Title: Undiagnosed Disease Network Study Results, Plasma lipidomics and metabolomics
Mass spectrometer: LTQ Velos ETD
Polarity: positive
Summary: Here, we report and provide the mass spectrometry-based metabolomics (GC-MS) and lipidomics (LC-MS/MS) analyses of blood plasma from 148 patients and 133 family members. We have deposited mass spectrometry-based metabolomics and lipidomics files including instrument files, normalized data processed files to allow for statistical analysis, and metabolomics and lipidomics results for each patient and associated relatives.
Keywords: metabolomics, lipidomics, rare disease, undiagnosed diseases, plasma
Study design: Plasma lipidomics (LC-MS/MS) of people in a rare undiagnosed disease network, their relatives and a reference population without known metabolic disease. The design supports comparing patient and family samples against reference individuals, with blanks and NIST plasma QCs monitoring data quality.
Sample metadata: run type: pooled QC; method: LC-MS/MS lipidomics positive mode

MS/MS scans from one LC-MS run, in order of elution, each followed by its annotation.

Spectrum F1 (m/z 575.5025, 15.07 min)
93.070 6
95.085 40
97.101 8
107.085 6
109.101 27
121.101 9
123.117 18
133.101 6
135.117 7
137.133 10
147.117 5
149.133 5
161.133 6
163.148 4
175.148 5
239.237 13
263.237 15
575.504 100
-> The ion is C37H67O4+. Likely class: Glycerolipids.
Fragment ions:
575.504 C37H67O4+ precursor
263.237 C18H31O+
239.237 C16H31O+
175.148 C13H19+
163.148 C12H19+
161.133 C12H17+
149.133 C11H17+
147.117 C11H15+
137.133 C10H17+
135.117 C10H15+
133.101 C10H13+
123.117 C9H15+
121.101 C9H13+
109.101 C8H13+
107.085 C8H11+
97.101 C7H13+
95.085 C7H11+
93.070 C7H9+

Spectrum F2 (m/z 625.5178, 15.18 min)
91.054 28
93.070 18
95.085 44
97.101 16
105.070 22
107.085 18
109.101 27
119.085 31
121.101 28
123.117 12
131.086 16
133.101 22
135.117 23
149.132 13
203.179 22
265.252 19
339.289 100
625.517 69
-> Ion C41H69O4+, likely [M+H-H2O]+ of C41H70O5; structure open.
Fragment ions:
625.517 C41H69O4+ precursor
339.289 C21H39O3+
265.252 C18H33O+
203.179 C15H23+
149.132 C11H17+
135.117 C10H15+
133.101 C10H13+
131.086 C10H11+
123.117 C9H15+
121.101 C9H13+
119.085 C9H11+
109.101 C8H13+
107.085 C8H11+
105.070 C8H9+
97.101 C7H13+
95.085 C7H11+
93.070 C7H9+
91.054 C7H7+

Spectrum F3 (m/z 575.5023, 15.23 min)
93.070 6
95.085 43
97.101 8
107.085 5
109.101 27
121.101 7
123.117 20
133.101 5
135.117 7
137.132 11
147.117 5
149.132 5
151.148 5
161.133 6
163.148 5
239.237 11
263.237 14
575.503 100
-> The ion is C37H67O4+. Likely class: Glycerolipids.
Fragment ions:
575.503 C37H67O4+ precursor
263.237 C18H31O+
239.237 C16H31O+
163.148 C12H19+
161.133 C12H17+
151.148 C11H19+
149.132 C11H17+
147.117 C11H15+
137.132 C10H17+
135.117 C10H15+
133.101 C10H13+
123.117 C9H15+
121.101 C9H13+
109.101 C8H13+
107.085 C8H11+
97.101 C7H13+
95.085 C7H11+
93.070 C7H9+

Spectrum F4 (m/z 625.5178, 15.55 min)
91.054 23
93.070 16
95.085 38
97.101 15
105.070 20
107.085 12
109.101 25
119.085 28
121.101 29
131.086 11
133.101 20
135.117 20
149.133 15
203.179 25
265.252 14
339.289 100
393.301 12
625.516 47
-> Ion C41H69O4+, likely [M+H-H2O]+ of C41H70O5; structure open.
Fragment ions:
625.516 C41H69O4+ precursor
393.301 C24H41O4+
339.289 C21H39O3+
265.252 C18H33O+
203.179 C15H23+
149.133 C11H17+
135.117 C10H15+
133.101 C10H13+
131.086 C10H11+
121.101 C9H13+
119.085 C9H11+
109.101 C8H13+
107.085 C8H11+
105.070 C8H9+
97.101 C7H13+
95.085 C7H11+
93.070 C7H9+
91.054 C7H7+

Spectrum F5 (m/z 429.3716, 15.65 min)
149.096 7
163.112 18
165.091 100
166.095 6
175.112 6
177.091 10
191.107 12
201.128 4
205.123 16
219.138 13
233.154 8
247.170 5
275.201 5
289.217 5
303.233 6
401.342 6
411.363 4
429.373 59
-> The ion is C29H49O2+. Likely class: Prenol lipids.
Fragment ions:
429.373 C29H49O2+ precursor
411.363 C29H47O+
401.342 C27H45O2+
303.233 C20H31O2+
289.217 C19H29O2+
275.201 C18H27O2+
247.170 C16H23O2+
233.154 C15H21O2+
219.138 C14H19O2+
205.123 C13H17O2+
201.128 C14H17O+
191.107 C12H15O2+
177.091 C11H13O2+
175.112 C12H15O+
165.091 C10H13O2+
163.112 C11H15O+
149.096 C10H13O+

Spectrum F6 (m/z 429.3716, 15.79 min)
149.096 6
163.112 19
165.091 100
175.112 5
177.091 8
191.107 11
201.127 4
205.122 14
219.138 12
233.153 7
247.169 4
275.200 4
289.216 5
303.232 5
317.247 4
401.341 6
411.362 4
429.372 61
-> The ion is C29H49O2+.
Fragment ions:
429.372 C29H49O2+ precursor
411.362 C29H47O+
401.341 C27H45O2+
303.232 C20H31O2+
289.216 C19H29O2+
275.200 C18H27O2+
247.169 C16H23O2+
233.153 C15H21O2+
219.138 C14H19O2+
205.122 C13H17O2+
201.127 C14H17O+
191.107 C12H15O2+
177.091 C11H13O2+
175.112 C12H15O+
165.091 C10H13O2+
163.112 C11H15O+
149.096 C10H13O+

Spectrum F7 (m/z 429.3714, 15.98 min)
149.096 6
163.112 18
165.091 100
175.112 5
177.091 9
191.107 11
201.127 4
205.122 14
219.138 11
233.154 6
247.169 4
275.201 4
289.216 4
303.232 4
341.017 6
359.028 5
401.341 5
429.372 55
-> The ion is C29H49O2+.
Fragment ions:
429.372 C29H49O2+ precursor
401.341 C27H45O2+
303.232 C20H31O2+
289.216 C19H29O2+
233.154 C15H21O2+
219.138 C14H19O2+
205.122 C13H17O2+
191.107 C12H15O2+
177.091 C11H13O2+
175.112 C12H15O+
165.091 C10H13O2+
163.112 C11H15O+
149.096 C10H13O+

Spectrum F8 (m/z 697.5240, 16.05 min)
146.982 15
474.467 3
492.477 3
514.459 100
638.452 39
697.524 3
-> [M+Na]+ of SM 32:1;O2, C37H75N2O6P.
Fragment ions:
697.524 C37H75N2NaO6P+ precursor
638.452 C34H66NNaO6P+
514.459 C32H61NNaO2+
146.982 C2H5NaO4P+

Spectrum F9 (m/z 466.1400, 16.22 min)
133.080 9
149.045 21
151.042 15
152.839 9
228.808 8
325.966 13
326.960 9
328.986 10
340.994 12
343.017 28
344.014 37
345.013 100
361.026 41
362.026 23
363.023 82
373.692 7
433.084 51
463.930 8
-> Unassigned.

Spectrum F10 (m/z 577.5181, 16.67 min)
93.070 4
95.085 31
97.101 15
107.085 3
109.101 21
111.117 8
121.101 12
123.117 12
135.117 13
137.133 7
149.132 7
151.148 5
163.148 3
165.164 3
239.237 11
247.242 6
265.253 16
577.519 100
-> The ion is C37H69O4+.
Fragment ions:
577.519 C37H69O4+ precursor
265.253 C18H33O+
247.242 C18H31+
239.237 C16H31O+
165.164 C12H21+
163.148 C12H19+
151.148 C11H19+
149.132 C11H17+
137.133 C10H17+
135.117 C10H15+
123.117 C9H15+
121.101 C9H13+
111.117 C8H15+
109.101 C8H13+
107.085 C8H11+
97.101 C7H13+
95.085 C7H11+
93.070 C7H9+

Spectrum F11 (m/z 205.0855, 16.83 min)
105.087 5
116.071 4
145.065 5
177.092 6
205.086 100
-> The ion is C12H13O3+.
Fragment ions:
205.086 C12H13O3+ precursor
177.092 C11H13O2+
145.065 C10H9O+

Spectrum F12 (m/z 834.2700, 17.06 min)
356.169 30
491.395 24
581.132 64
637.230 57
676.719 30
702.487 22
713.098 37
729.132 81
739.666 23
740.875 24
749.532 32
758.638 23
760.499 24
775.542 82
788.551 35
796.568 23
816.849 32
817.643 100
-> Not annotated.

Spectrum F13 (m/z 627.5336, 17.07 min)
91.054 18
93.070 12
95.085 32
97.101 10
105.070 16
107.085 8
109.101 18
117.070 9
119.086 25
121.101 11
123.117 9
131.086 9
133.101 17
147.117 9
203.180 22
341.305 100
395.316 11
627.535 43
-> The ion is C41H71O4+.
Fragment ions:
627.535 C41H71O4+ precursor
395.316 C24H43O4+
341.305 C21H41O3+
203.180 C15H23+
147.117 C11H15+
133.101 C10H13+
131.086 C10H11+
123.117 C9H15+
121.101 C9H13+
119.086 C9H11+
117.070 C9H9+
109.101 C8H13+
107.085 C8H11+
105.070 C8H9+
97.101 C7H13+
95.085 C7H11+
93.070 C7H9+
91.054 C7H7+

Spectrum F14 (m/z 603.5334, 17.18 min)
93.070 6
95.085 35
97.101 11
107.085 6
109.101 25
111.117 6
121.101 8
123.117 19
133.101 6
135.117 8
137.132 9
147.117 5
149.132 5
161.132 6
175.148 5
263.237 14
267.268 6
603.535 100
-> Ion C39H71O4+, likely [M+H-H2O]+ of C39H72O5; structure open. Likely class: Glycerolipids.
Fragment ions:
603.535 C39H71O4+ precursor
267.268 C18H35O+
263.237 C18H31O+
175.148 C13H19+
161.132 C12H17+
149.132 C11H17+
147.117 C11H15+
137.132 C10H17+
135.117 C10H15+
133.101 C10H13+
123.117 C9H15+
121.101 C9H13+
111.117 C8H15+
109.101 C8H13+
107.085 C8H11+
97.101 C7H13+
95.085 C7H11+
93.070 C7H9+

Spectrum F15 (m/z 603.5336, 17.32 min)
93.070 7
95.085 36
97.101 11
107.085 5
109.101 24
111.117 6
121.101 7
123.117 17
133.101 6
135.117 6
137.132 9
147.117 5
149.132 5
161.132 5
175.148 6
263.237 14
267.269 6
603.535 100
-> Ion C39H71O4+, likely [M+H-H2O]+ of C39H72O5; structure open.
Fragment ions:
603.535 C39H71O4+ precursor
267.269 C18H35O+
263.237 C18H31O+
175.148 C13H19+
161.132 C12H17+
149.132 C11H17+
147.117 C11H15+
137.132 C10H17+
135.117 C10H15+
133.101 C10H13+
123.117 C9H15+
121.101 C9H13+
111.117 C8H15+
109.101 C8H13+
107.085 C8H11+
97.101 C7H13+
95.085 C7H11+
93.070 C7H9+

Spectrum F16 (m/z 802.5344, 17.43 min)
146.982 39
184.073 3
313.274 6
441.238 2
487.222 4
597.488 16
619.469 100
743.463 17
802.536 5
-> Ion C44H78NNaO8P+, likely [M+Na]+ of C44H78NO8P; structure open. Likely class: Glycerophospholipids.
Fragment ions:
802.536 C44H78NNaO8P+ precursor
743.463 C41H69NaO8P+
597.488 C39H65O4+
313.274 C19H37O3+
146.982 C2H5NaO4P+

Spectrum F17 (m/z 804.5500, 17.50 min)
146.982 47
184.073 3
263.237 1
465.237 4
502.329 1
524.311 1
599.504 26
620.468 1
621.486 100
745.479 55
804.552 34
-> Ion C44H80NNaO8P+, likely [M+Na]+ of C44H80NO8P; structure open.
Fragment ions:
804.552 C44H80NNaO8P+ precursor
745.479 C41H71NaO8P+
599.504 C39H67O4+
146.982 C2H5NaO4P+

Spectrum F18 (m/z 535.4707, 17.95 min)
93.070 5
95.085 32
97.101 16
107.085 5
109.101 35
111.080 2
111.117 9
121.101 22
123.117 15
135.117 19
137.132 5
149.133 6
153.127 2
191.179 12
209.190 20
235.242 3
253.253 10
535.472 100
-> The ion is C34H63O4+. Likely class: Glycerolipids.
Fragment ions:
535.472 C34H63O4+ precursor
253.253 C17H33O+
235.242 C17H31+
209.190 C14H25O+
191.179 C14H23+
153.127 C10H17O+
149.133 C11H17+
137.132 C10H17+
135.117 C10H15+
123.117 C9H15+
121.101 C9H13+
111.117 C8H15+
111.080 C7H11O+
109.101 C8H13+
107.085 C8H11+
97.101 C7H13+
95.085 C7H11+
93.070 C7H9+

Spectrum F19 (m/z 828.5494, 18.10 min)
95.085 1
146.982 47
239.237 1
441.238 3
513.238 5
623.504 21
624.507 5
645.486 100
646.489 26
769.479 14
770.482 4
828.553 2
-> Ion C46H80NNaO8P+, likely [M+Na]+ of C46H80NO8P; structure open.
Fragment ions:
828.553 C46H80NNaO8P+ precursor
769.479 C43H71NaO8P+
623.504 C41H67O4+
513.238 C27H39NaO6P+
146.982 C2H5NaO4P+

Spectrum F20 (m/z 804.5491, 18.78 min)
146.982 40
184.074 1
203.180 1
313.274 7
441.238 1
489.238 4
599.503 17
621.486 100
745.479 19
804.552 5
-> Ion C44H80NNaO8P+, likely [M+Na]+ of C44H80NO8P; structure open.
Fragment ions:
804.552 C44H80NNaO8P+ precursor
745.479 C41H71NaO8P+
599.503 C39H67O4+
489.238 C25H39NaO6P+
313.274 C19H37O3+
146.982 C2H5NaO4P+

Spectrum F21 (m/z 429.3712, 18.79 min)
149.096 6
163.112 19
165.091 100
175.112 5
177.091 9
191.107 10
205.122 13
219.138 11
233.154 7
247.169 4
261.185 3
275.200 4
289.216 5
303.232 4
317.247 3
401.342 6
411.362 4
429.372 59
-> The ion is C29H49O2+.
Fragment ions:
429.372 C29H49O2+ precursor
401.342 C27H45O2+
303.232 C20H31O2+
289.216 C19H29O2+
275.200 C18H27O2+
247.169 C16H23O2+
233.154 C15H21O2+
219.138 C14H19O2+
205.122 C13H17O2+
191.107 C12H15O2+
177.091 C11H13O2+
175.112 C12H15O+
165.091 C10H13O2+
163.112 C11H15O+
149.096 C10H13O+

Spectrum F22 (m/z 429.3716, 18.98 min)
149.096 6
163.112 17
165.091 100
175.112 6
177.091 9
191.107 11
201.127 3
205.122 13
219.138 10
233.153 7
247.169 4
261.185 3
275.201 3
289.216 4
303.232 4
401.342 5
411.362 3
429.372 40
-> The ion is C29H49O2+.
Fragment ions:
429.372 C29H49O2+ precursor
401.342 C27H45O2+
303.232 C20H31O2+
289.216 C19H29O2+
233.153 C15H21O2+
219.138 C14H19O2+
205.122 C13H17O2+
191.107 C12H15O2+
177.091 C11H13O2+
175.112 C12H15O+
165.091 C10H13O2+
163.112 C11H15O+
149.096 C10H13O+

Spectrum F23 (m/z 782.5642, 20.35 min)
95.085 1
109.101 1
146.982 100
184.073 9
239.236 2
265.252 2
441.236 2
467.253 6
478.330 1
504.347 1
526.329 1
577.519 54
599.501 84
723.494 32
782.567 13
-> [M+Na]+ of PC 34:1, C42H82NO8P.
Fragment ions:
782.567 C42H82NNaO8P+ precursor
723.494 C39H73NaO8P+
577.519 C37H69O4+
467.253 C23H41NaO6P+
146.982 C2H5NaO4P+

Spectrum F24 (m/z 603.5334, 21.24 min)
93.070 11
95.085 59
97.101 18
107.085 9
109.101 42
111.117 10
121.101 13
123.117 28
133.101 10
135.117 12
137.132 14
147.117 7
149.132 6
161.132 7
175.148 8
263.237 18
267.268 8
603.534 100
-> Ion C39H71O4+, likely [M+H-H2O]+ of C39H72O5; structure open.
Fragment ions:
603.534 C39H71O4+ precursor
267.268 C18H35O+
263.237 C18H31O+
175.148 C13H19+
161.132 C12H17+
149.132 C11H17+
147.117 C11H15+
137.132 C10H17+
135.117 C10H15+
133.101 C10H13+
123.117 C9H15+
121.101 C9H13+
111.117 C8H15+
109.101 C8H13+
107.085 C8H11+
97.101 C7H13+
95.085 C7H11+
93.070 C7H9+

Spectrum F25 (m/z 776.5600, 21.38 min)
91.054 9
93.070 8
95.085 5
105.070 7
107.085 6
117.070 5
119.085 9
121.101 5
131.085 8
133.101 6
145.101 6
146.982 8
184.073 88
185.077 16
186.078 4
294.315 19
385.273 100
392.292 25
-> The ion is C45H79NO7P+. Likely class: Glycerophospholipids.
Fragment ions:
392.292 C20H43NO4P+
385.273 C25H37O3+
294.315 C20H40N+
184.073 C5H15NO4P+
145.101 C11H13+
133.101 C10H13+
131.085 C10H11+
121.101 C9H13+
119.085 C9H11+
117.070 C9H9+
107.085 C8H11+
105.070 C8H9+
95.085 C7H11+
93.070 C7H9+
91.054 C7H7+

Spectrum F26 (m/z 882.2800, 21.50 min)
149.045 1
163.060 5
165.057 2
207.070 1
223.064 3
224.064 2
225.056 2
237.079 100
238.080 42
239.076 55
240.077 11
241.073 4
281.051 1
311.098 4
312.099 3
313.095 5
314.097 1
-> Unassigned.

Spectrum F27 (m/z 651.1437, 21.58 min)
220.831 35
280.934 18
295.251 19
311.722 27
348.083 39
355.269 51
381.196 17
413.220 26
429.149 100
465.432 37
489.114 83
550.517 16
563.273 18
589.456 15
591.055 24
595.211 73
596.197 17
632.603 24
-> No confident match or formula.

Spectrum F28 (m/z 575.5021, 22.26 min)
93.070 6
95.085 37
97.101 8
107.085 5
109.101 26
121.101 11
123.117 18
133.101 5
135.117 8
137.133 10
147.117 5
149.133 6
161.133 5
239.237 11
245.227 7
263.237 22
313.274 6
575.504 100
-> The ion is C37H67O4+.
Fragment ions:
575.504 C37H67O4+ precursor
313.274 C19H37O3+
263.237 C18H31O+
245.227 C18H29+
239.237 C16H31O+
161.133 C12H17+
149.133 C11H17+
147.117 C11H15+
137.133 C10H17+
135.117 C10H15+
133.101 C10H13+
123.117 C9H15+
121.101 C9H13+
109.101 C8H13+
107.085 C8H11+
97.101 C7H13+
95.085 C7H11+
93.070 C7H9+

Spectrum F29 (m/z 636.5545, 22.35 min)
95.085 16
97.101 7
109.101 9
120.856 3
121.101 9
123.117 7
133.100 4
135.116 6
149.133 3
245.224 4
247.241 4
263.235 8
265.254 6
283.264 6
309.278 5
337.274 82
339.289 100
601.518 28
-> Fragments are those of a diacylglycerol. Mass fits DG 18:1_18:2, C39H70O5, as [M+NH4]+. Chain lengths come from the fragments; sn-positions and double-bond positions are open.
Fragment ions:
601.518 C39H69O4+
339.289 C21H39O3+
337.274 C21H37O3+
309.278 C20H37O2+
283.264 C18H35O2+
135.116 C10H15+
123.117 C9H15+
121.101 C9H13+
109.101 C8H13+
97.101 C7H13+
95.085 C7H11+
